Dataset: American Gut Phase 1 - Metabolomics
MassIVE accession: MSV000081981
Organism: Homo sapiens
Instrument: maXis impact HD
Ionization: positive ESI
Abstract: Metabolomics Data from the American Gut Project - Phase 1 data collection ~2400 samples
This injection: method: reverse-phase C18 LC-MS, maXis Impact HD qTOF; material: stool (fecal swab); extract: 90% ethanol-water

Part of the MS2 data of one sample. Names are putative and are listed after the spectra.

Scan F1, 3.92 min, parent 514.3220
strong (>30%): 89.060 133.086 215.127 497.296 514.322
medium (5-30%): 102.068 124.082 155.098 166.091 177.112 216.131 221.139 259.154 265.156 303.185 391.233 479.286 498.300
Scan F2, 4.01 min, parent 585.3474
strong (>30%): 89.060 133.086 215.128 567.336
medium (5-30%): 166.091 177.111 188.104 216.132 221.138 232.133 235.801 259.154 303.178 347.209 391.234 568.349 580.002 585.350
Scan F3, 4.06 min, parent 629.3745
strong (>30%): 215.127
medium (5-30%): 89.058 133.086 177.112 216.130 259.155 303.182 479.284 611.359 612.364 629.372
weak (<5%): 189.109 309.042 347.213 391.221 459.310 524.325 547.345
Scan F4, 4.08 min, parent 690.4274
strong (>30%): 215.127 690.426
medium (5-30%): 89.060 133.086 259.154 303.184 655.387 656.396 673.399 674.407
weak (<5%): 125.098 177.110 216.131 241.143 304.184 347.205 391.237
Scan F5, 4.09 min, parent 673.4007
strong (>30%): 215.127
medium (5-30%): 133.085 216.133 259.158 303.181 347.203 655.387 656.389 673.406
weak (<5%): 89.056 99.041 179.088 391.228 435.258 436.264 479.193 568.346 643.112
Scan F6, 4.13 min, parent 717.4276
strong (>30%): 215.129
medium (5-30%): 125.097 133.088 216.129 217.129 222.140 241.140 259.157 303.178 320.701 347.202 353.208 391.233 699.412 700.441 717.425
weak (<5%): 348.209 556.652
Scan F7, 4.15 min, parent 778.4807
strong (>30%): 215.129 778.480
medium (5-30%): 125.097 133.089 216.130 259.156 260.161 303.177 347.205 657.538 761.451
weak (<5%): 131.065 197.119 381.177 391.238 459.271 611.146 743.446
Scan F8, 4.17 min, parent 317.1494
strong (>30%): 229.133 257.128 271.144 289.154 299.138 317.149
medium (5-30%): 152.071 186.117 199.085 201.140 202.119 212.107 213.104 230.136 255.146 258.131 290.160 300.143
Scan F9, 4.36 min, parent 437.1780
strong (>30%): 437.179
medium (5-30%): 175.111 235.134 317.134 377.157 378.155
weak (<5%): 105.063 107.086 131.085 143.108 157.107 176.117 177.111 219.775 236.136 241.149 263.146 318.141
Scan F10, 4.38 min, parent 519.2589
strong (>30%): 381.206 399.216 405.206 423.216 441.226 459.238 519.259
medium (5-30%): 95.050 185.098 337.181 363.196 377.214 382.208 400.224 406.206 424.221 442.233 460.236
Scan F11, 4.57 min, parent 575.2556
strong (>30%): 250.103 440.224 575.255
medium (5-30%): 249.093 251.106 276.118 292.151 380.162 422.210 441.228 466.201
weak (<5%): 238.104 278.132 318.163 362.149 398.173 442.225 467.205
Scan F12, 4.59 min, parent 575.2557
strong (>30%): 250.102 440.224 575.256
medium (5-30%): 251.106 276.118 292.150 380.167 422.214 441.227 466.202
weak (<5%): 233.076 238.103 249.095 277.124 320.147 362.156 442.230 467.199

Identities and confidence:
F1 (514.3220): C23H48NO11+; most likely C23H44O11 as [M+NH4]+. No structure assigned.
Chance of each structure for C23H44O11 [M+NH4]+: O=C(O)CCCCCCCC(=O)OCCOCCOCCOCCOCCOCCOCCO (in silico): 0.20; none of these: 0.80
F2 (585.3474): Fragment formulas: 567.336 C27H51O12+, 215.128 C11H19O4+, 89.060 C4H9O2+. C27H53O13+; most likely C27H52O13 as [M+H]+. No structure assigned. Estimated probability 0.91.
Chance of each structure for C27H52O13 [M+H]+: O=C(O)CCCCCCCC(=O)OCCOCCOCCOCCOCCOCCOCCOCCOCCO (in silico): 0.17; O=C(CCCCCCCC(=O)OCCOCCOCCOCCOCCO)OCCOCCOCCOCCO (in silico): 0.04; none of these: 0.79
F3 (629.3745): C29H57O14+; most likely C29H56O14 as [M+H]+. No structure assigned.
Chance of each structure for C29H56O14 [M+H]+: O=C(O)CCCCCCCC(=O)OCCOCCOCCOCCOCCOCCOCCOCCOCCOCCO (in silico): 0.20; none of these: 0.80
F4 (690.4274): C31H64NO15+; most likely C31H60O15 as [M+NH4]+. No structure assigned.
Chance of each structure for C31H60O15 [M+NH4]+: O=C(O)CCCCCCCC(=O)OCCOCCOCCOCCOCCOCCOCCOCCOCCOCCOCCO (in silico): 0.19; none of these: 0.81
F5 (673.4007): C31H61O15+; most likely C31H60O15 as [M+H]+. No structure assigned. Estimated probability 0.93.
Chance of each structure for C31H60O15 [M+H]+: O=C(O)CCCCCCCC(=O)OCCOCCOCCOCCOCCOCCOCCOCCOCCOCCOCCO (in silico): 0.22; none of these: 0.78
F6 (717.4276): C33H65O16+; most likely C33H64O16 as [M+H]+. No structure assigned.
Chance of each structure for C33H64O16 [M+H]+: O=C(O)CCCCCCCC(=O)OCCOCCOCCOCCOCCOCCOCCOCCOCCOCCOCCOCCO (in silico): 0.21; none of these: 0.79
F7 (778.4807): Composition C35H72NO17+; not identified further.
F8 (317.1494): Peaks explained: 289.154 C16H21N2O3+, 229.133 C14H17N2O+. Composition C17H21N2O4+; not identified further. Likely class: Tetrapyrroles and derivatives. Estimated probability 1.00.
F9 (437.1780): C20H30NaO9+; most likely C20H30O9 as [M+Na]+. No structure assigned. Likely class: Carboxylic acids and derivatives. Estimated probability 0.94.
Chance of each structure for C20H30O9 [M+Na]+: C=C(CCOC(C)=O)CC1CC(OC(C)=O)C(OC(C)=O)C(CCOC(C)=O)O1: 0.11; CC(=O)OC(C)CC(CC(CC1CC2CC(CC(=O)O2)O1)OC(C)=O)OC(C)=O (in silico): 0.09; CC(=O)OC(C)CC(CC(CC1CC(OC(C)=O)C=CO1)OC(C)=O)OC(C)=O (in silico): 0.05; C=CC(CC(COC(C)=O)OC(C)=O)OC(C=C)CC(COC(C)=O)OC(C)=O: 0.04; none of these: 0.71
F10 (519.2589): C28H39O9+; most likely C28H38O9 as [M+H]+. No structure assigned. Estimated probability 0.93.
F11 (575.2556): [M+H]+ of C33H35FN2O6. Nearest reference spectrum para-Hydroxyatorvastatin, CC(C)c1c(C(=O)Nc2ccc(O)cc2)c(-c2ccccc2)c(-c2ccc(F)cc2)n1CCC(O)CC(O)CC(=O)O; the fit is partial, so an isomer is as likely. Could also be ortho-Hydroxyatorvastatin (CC(C)c1c(C(=O)Nc2ccccc2O)c(-c2ccccc2)c(-c2ccc(F)cc2)n1CCC(O)CC(O)CC(=O)O).
F12 (575.2557): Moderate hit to para-Hydroxyatorvastatin, CC(C)c1c(C(=O)Nc2ccc(O)cc2)c(-c2ccccc2)c(-c2ccc(F)cc2)n1CCC(O)CC(O)CC(=O)O; C33H35FN2O6 as [M+H]+. The formula is firmer than the structure. Ambiguous: ortho-Hydroxyatorvastatin (CC(C)c1c(C(=O)Nc2ccccc2O)c(-c2ccccc2)c(-c2ccc(F)cc2)n1CCC(O)CC(O)CC(=O)O) fits too.
